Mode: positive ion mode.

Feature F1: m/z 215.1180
	86.0969(4)
	93.0452(12) <C5H5N2+>
	107.0495(84) <C7H7O+>
	111.0556(100) <C5H7N2O+>
	175.0864(5) <C10H11N2O+>
Composition C13H15N2O+; not identified further. Elutes at 7.7 min.

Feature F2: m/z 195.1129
	83.0609(7) <C4H7N2+>
	109.0763(18) <C6H9N2+>
	133.0760(42) <C8H9N2+>
	137.0709(37) <C7H9N2O+>
	151.0865(87) <C8H11N2O+>
	161.0708(16) <C9H9N2O+>
	179.0814(100) <C9H11N2O2+>
Composition C10H15N2O2+; not identified further. Elutes at 7.8 min.

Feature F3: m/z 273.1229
	182.0838(5)
	195.0917(100) <C13H11N2+>
	209.1074(8) <C14H13N2+>
	237.1022(8) <C15H13N2O+>
	255.1126(60) <C15H15N2O2+>
	273.1234(77) <precursor>
Ion C15H17N2O3+, likely [M+H]+ of C15H16N2O3; structure open. Elutes at 7.8 min.
Chance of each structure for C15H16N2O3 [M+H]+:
  4-(9H-Pyrido[3,4-b]indol-1-yl)-1,2,4-butanetriol, OCC(O)CC(O)c1nccc2c1[nH]c1ccccc12: 37%
  other: 63%

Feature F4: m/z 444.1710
	70.0658(34)
	72.0814(19)
	81.0341(42) <C5H5O+>
	85.0290(71) <C4H5O2+>
	86.0970(31)
	97.0289(28) <C5H5O2+>
	99.0445(16) <C5H7O2+>
	103.0395(9) <C4H7O3+>
	109.0288(84) <C6H5O2+>
	116.0711(8)
	127.0392(100) <C6H7O3+>
	136.0757(18)
	145.0498(24) <C6H9O4+>
	147.0332(13)
	169.0494(26) <C8H9O4+>
	186.0075(22)
	187.0602(73) <C8H11O5+>
	205.0708(90) <C8H13O6+>
	229.1547(9)
	242.0340(14)
	298.0961(43)
	444.1679(12) <precursor>
Composition C16H30NO13+; not identified further. Elutes at 7.8 min.

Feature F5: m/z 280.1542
	122.0602(29) <C7H8NO+>
	146.0601(5) <C9H8NO+>
	147.0916(12)
	148.0953(19)
	157.0860(5) <C8H13O3+>
	159.0675(5)
	160.0756(13) <C10H10NO+>
	161.0835(10)
	162.0913(31) <C10H12NO+>
	174.0913(17) <C11H12NO+>
	176.1069(6) <C11H14NO+>
	186.0914(29) <C12H12NO+>
	187.0991(7)
	188.1070(67) <C12H14NO+>
	206.1175(18) <C12H16NO2+>
	216.1383(51) <C14H18NO+>
	218.1541(5) <C14H20NO+>
	226.1225(17) <C15H16NO+>
	236.1645(14) <C14H22NO2+>
	244.1332(100) <C15H18NO2+>
	262.1436(42) <C15H20NO3+>
	280.1544(21) <precursor>
Composition C15H22NO4+; not identified further. Elutes at 7.8 min.

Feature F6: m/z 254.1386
	122.0602(9) <C7H8NO+>
	148.1120(19) <C10H14N+>
	150.0913(5) <C9H12NO+>
	162.0912(6) <C10H12NO+>
	176.1069(100) <C11H14NO+>
	208.1314(4)
	254.1384(18) <precursor>
Ion C13H20NO4+, likely [M+H]+ of C13H19NO4; structure open. Class: Carboxylic acids and derivatives. Elutes at 7.8 min.

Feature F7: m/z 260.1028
	99.0557(14) <C4H7N2O+>
	115.0504(22) <C4H7N2O2+>
	127.0504(11) <C5H7N2O2+>
	130.0652(70) <C9H8N+>
	134.0601(18) <C8H8NO+>
	146.0600(35) <C9H8NO+>
	157.0760(26) <C10H9N2+>
	158.0600(14) <C10H8NO+>
	170.0599(4)
	175.0867(6) <C10H11N2O+>
	185.0710(5) <C11H9N2O+>
	187.0865(5) <C11H11N2O+>
	214.0974(10) <C12H12N3O+>
	242.0925(100) <C13H12N3O2+>
	243.1124(4)
	260.1027(33) <precursor>
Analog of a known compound (CC(C)CC1NC(=O)C2CC3(O)c4ccccc4NC3N2C1=O); mass difference -56.0626, -C4H8. Ion C13H14N3O3+, neutral C13H13N3O3. The formula is firmer than the structure. Elutes at 7.8 min.

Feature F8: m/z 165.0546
	79.0548(7) <C6H7+>
	81.0340(42) <C5H5O+>
	81.0704(13) <C6H9+>
	91.0547(42) <C7H7+>
	93.0703(6) <C7H9+>
	95.0132(24) <C5H3O2+>
	95.0240(5)
	95.0496(34) <C6H7O+>
	97.0288(100) <C5H5O2+>
	109.0651(20) <C7H9O+>
	113.0348(45)
	119.0493(44) <C8H7O+>
	119.0603(7)
	119.0856(6)
	123.0442(80) <C7H7O2+>
	137.0597(61) <C8H9O2+>
	137.0961(6)
	137.1073(9)
	147.0440(22) <C9H7O2+>
	147.0553(7)
	147.0917(9)
	165.0543(25) <precursor>
Composition C9H9O3+; not identified further. Elutes at 7.9 min.

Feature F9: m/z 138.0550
	70.0658(5)
	74.0971(8)
	80.0581(6)
	81.0341(16) <C5H5O+>
	81.0704(6)
	84.0813(8)
	94.0657(19) <C6H8N+>
	94.0737(21)
	95.0496(15) <C6H7O+>
	95.0860(18)
	98.0605(100)
	98.0968(8)
	112.0592(9)
	112.0761(36)
	116.9724(23)
	116.9852(5)
	122.0603(12)
	122.0686(5)
	122.0797(5)
	123.0442(9)
	123.0805(10)
	134.9965(7)
Composition C7H8NO2+; not identified further. Elutes at 7.9 min.

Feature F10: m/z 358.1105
	70.0658(23) <C4H8N+>
	176.0902(4)
	211.1056(4)
	268.0791(100) <C10H15NNaO6+>
	286.0899(8) <C10H17NNaO7+>
	341.1527(5)
	358.1104(99) <precursor>
Ion C13H21NNaO9+, likely [M+Na]+ of C13H21NO9; structure open. Elutes at 7.9 min.

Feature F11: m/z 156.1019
	74.0066(5)
	98.0605(10) <C5H8NO+>
	98.0968(5) <C6H12N+>
	112.0760(100) <C6H10NO+>
	116.0167(38)
	130.0652(20)
	140.1070(10)
Composition C8H14NO2+; not identified further. Elutes at 7.9 min.

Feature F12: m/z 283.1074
	152.0705(7) <C8H10NO2+>
	158.0600(5) <C10H8NO+>
	159.0678(24) <C10H9NO+•>
	167.0602(3) <C11H7N2+>
	183.1103(5)
	185.0709(18) <C11H9N2O+>
	195.0916(14) <C13H11N2+>
	206.0836(5) <C14H10N2+•>
	207.0917(3) <C14H11N2+>
	211.0865(31) <C13H11N2O+>
	213.0656(3) <C12H9N2O2+>
	219.0912(4) <C15H11N2+>
	222.0785(10) <C14H10N2O+•>
	223.0864(5) <C14H11N2O+>
	235.0865(6) <C15H11N2O+>
	237.1021(9) <C15H13N2O+>
	238.1013(5)
	239.0812(16) <C14H11N2O2+>
	247.0863(12) <C16H11N2O+>
	265.0966(19)
	266.1001(4)
	283.1071(100) <precursor>
Ion C16H15N2O3+, likely [M+H]+ of C16H14N2O3; structure open. Class: Harmala alkaloids. Elutes at 7.9 min.

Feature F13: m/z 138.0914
	79.0547(32) <C6H7+>
	91.0547(23) <C7H7+>
	93.0703(100) <C7H9+>
	94.0736(7)
	95.0495(14) <C6H7O+>
	95.0858(5) <C7H11+>
	96.0892(11)
	97.0651(43) <C6H9O+>
	111.0806(5) <C7H11O+>
	121.0479(14)
	121.0649(24) <C8H9O+>
	122.0682(4)
Composition C8H12NO+; not identified further. Elutes at 7.9 min.

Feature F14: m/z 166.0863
	79.0548(2) <C6H7+>
	80.0500(7) <C5H6N+>
	87.0445(2) <C4H7O2+>
	93.0703(1) <C7H9+>
	96.0448(1) <C5H6NO+>
	103.0546(1) <C8H7+>
	106.0656(1) <C7H8N+>
	109.0524(3) <C6H7NO+•>
	110.0603(2) <C6H8NO+>
	110.0967(1) <C7H12N+>
	118.0652(2) <C8H8N+>
	120.0809(23) <C8H10N+>
	123.0442(1) <C7H7O2+>
	124.0395(2) <C6H6NO2+>
	124.0758(6) <C7H10NO+>
	136.0757(24) <C8H10NO+>
	138.0547(1) <C7H8NO2+>
	138.0913(7) <C8H12NO+>
	148.0393(2)
	148.0756(23) <C9H10NO+>
	149.0233(4)
	166.0862(100) <precursor>
Composition C9H12NO2+; not identified further. Elutes at 7.9 min.

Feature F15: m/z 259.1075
	107.0494(18) <C7H7O+>
	125.0711(45) <C6H9N2O+>
	153.0657(7) <C7H9N2O2+>
	159.0916(5) <C10H11N2+>
	176.1069(6) <C11H14NO+>
	195.0916(100) <C13H11N2+>
	203.1177(10) <C12H15N2O+>
	231.1126(11) <C13H15N2O2+>
	259.1087(11) <precursor>
Ion C14H15N2O3+, likely [M+H]+ of C14H14N2O3; structure open. Elutes at 7.9 min.
Chance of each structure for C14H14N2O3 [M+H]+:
  O=C1NC(Cc2ccc(O)cc2)C(=O)N2CCC=C12: 40%
  other: 60%

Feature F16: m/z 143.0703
	71.0498(7) <C4H7O+>
	85.0289(100) <C4H5O2+>
	95.0132(5) <C5H3O2+>
	99.0445(24) <C5H7O2+>
	117.0701(6)
	121.9663(25)
	122.0194(14)
	127.0396(5) <C6H7O3+>
	128.0291(10)
Composition C7H11O3+; not identified further. Elutes at 7.9 min.

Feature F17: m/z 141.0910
	79.0548(10) <C6H7+>
	81.0341(6) <C5H5O+>
	81.0704(71) <C6H9+>
	83.0497(4) <C5H7O+>
	93.0703(7) <C7H9+>
	95.0496(11) <C6H7O+>
	95.0859(100) <C7H11+>
	99.0808(12) <C6H11O+>
	105.0702(4) <C8H9+>
	123.0442(19)
	123.0635(12)
	123.0805(27) <C8H11O+>
	126.0312(25)
	141.0911(17) <precursor>
Composition C8H13O2+; not identified further. Elutes at 8.0 min.
Chance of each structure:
  3-(oxan-2-yl)propanoic acid, O=C(O)CCC1CCCCO1 as [M+H-H2O]+: 22%
  Dimedone, CC1(C)CC(=O)CC(=O)C1 as [M+H]+: 10%
  5-(1-hydroxy-2-methylpropyl)oxolan-2-one, CC(C)C(O)C1CCC(=O)O1 as [M+H-H2O]+: 6%
  other: 62%

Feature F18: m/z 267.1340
	93.0578(9)
	94.0656(19) <C6H8N+>
	118.0865(5) <C5H12NO2+>
	122.0602(14) <C7H8NO+>
	135.0315(38) <C7H5NO2+•>
	149.0709(5) <C8H9N2O+>
	150.0550(100) <C8H8NO2+>
	168.0655(8) <C8H10NO3+>
	173.0822(14)
	179.0700(5) <C10H11O3+>
	182.0840(4)
	203.0701(15) <C12H11O3+>
	207.0649(6) <C11H11O4+>
	208.0994(10)
	221.1069(6)
	223.0867(5)
	231.0647(8)
	249.0755(6)
	249.1020(9)
	267.1337(33) <precursor>
Ion C13H19N2O4+, likely [M+H]+ of C13H18N2O4; structure open. Elutes at 8.0 min.

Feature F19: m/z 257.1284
	182.0838(6)
	195.0917(34) <C13H11N2+>
	206.0838(15) <C14H10N2+•>
	208.0994(7)
	209.1073(18) <C14H13N2+>
	219.0917(6)
	221.1073(17) <C15H13N2+>
	239.1178(100) <C15H15N2O+>
	257.1282(62) <precursor>
Composition C15H17N2O2+; not identified further. Class: Harmala alkaloids. Elutes at 8.0 min.

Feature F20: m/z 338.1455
	70.0658(14) <C4H8N+>
	85.0289(39) <C4H5O2+>
	86.0970(5) <C5H12N+>
	97.0288(6) <C5H5O2+>
	107.0607(9) <C6H7N2+>
	127.0391(6) <C6H7O3+>
	136.0618(27) <C5H6N5+>
	161.1073(90) <C10H13N2+>
	163.1229(10) <C10H15N2+>
	164.0930(100)
	175.0602(5) <C7H11O5+>
	175.1229(4) <C11H15N2+>
	179.1175(8) <C10H15N2O+>
	274.1911(8)
	320.1966(55)
	338.1470(12) <precursor>
Ion C14H20N5O5+, likely [M+H]+ of C14H19N5O5; structure open. Elutes at 8.1 min.

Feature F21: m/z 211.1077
	85.0402(9) <C3H5N2O+>
	109.0763(5) <C6H9N2+>
	110.0604(13) <C6H8NO+>
	113.0348(5) <C4H5N2O2+>
	113.1076(9) <C6H13N2+>
	122.0841(18) <C7H10N2+•>
	127.0867(21) <C6H11N2O+>
	128.0708(12) <C6H10NO2+>
	133.0759(5) <C8H9N2+>
	135.0917(7) <C8H11N2+>
	139.0866(5) <C7H11N2O+>
	141.1022(17) <C7H13N2O+>
	147.0917(57) <C9H11N2+>
	148.0995(43) <C9H12N2+•>
	149.1072(8) <C9H13N2+>
	151.0864(10) <C8H11N2O+>
	165.1022(38) <C9H13N2O+>
	169.0971(53) <C8H13N2O2+>
	175.0868(16) <C10H11N2O+>
	193.0973(100) <C10H13N2O2+>
	193.1336(8)
	211.1078(69) <precursor>
Ion C10H15N2O3+, likely [M+H]+ of C10H14N2O3; structure open. Elutes at 8.1 min.

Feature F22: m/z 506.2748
	70.0658(14) <C4H8N+>
	95.0861(15) <C7H11+>
	99.0445(16) <C5H7O2+>
	122.0603(14) <C7H8NO+>
	125.0235(32) <C6H5O3+>
	141.0546(20) <C7H9O3+>
	160.0757(10) <C10H10NO+>
	162.0913(54) <C10H12NO+>
	169.0496(74) <C8H9O4+>
	174.0910(10) <C11H12NO+>
	176.1070(100) <C11H14NO+>
	188.1070(64) <C12H14NO+>
	190.1228(9) <C12H16NO+>
	206.1176(73) <C12H16NO2+>
	208.1332(9) <C12H18NO2+>
	214.1227(15) <C14H16NO+>
	216.1383(18) <C14H18NO+>
	219.1014(15) <C13H15O3+>
	220.1331(19) <C13H18NO2+>
	251.1278(41) <C14H19O4+>
	406.2000(15) <C22H30O7+•>
	424.2114(10) <C25H30NO5+>
Ion C27H40NO8+, likely [M+H]+ of C27H39NO8; structure open. Elutes at 8.1 min.

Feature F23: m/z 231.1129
	70.0658(19) <C4H8N+>
	72.0451(15) <C3H6NO+>
	86.0970(9)
	91.0547(7) <C7H7+>
	100.0398(100) <C4H6NO2+>
	119.0607(16) <C7H7N2+>
	120.0810(11) <C8H10N+>
	121.0763(22) <C7H9N2+>
	134.0602(65) <C8H8NO+>
	136.0759(7) <C8H10NO+>
	144.0810(7) <C10H10N+>
	146.0601(43) <C9H8NO+>
	165.0974(7)
	173.0710(38) <C10H9N2O+>
	174.0550(34) <C10H8NO2+>
	187.0873(10) <C11H11N2O+>
	188.1063(8)
	191.0817(50) <C10H11N2O2+>
	205.0747(8)
	215.0826(14) <C12H11N2O2+>
	215.1570(6)
	216.1032(7)
Tentative composition C13H15N2O2+. Elutes at 8.1 min.

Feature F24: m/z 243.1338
	84.0449(61) <C4H6NO+>
	84.0813(7) <C5H10N+>
	86.0969(100) <C5H12N+>
	129.0659(40) <C5H9N2O2+>
	169.1334(5) <C9H17N2O+>
	197.1284(70) <C10H17N2O2+>
	225.1230(26) <C11H17N2O3+>
Ion C11H19N2O4+, likely [M+H]+ of C11H18N2O4; structure open. Elutes at 8.1 min.
Chance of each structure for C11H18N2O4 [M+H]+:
  3-(5-butan-2-yl-3,6-dioxopiperazin-2-yl)propanoic acid, CCC(C)C1NC(=O)C(CCC(=O)O)NC1=O: 4%
  PyroglutamylIsoleucine, CCC(C)C(NC(=O)C1CCC(=O)N1)C(=O)O: 4%
  Pyroglutamylleucine, CC(C)CC(NC(=O)C1CCC(=O)N1)C(=O)O: 4%
  other: 88%

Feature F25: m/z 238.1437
	70.0657(13) <C4H8N+>
	72.0814(42) <C4H10N+>
	95.0496(9) <C6H7O+>
	98.0604(16) <C5H8NO+>
	109.0650(8) <C7H9O+>
	118.0323(4)
	127.0754(8) <C7H11O2+>
	138.0549(6) <C7H8NO2+>
	154.0861(30) <C8H12NO2+>
	193.1220(20) <C12H17O2+>
	197.1283(69)
	220.0972(4)
	220.1317(6)
	221.1170(100) <C13H17O3+>
	238.1433(89) <precursor>
Composition C13H20NO3+; not identified further. Elutes at 8.2 min.

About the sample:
Study organism: Streptomyces
MS platform: Q Exactive
This injection: extract: methanol; genotype: wild type; medium: MYM
Data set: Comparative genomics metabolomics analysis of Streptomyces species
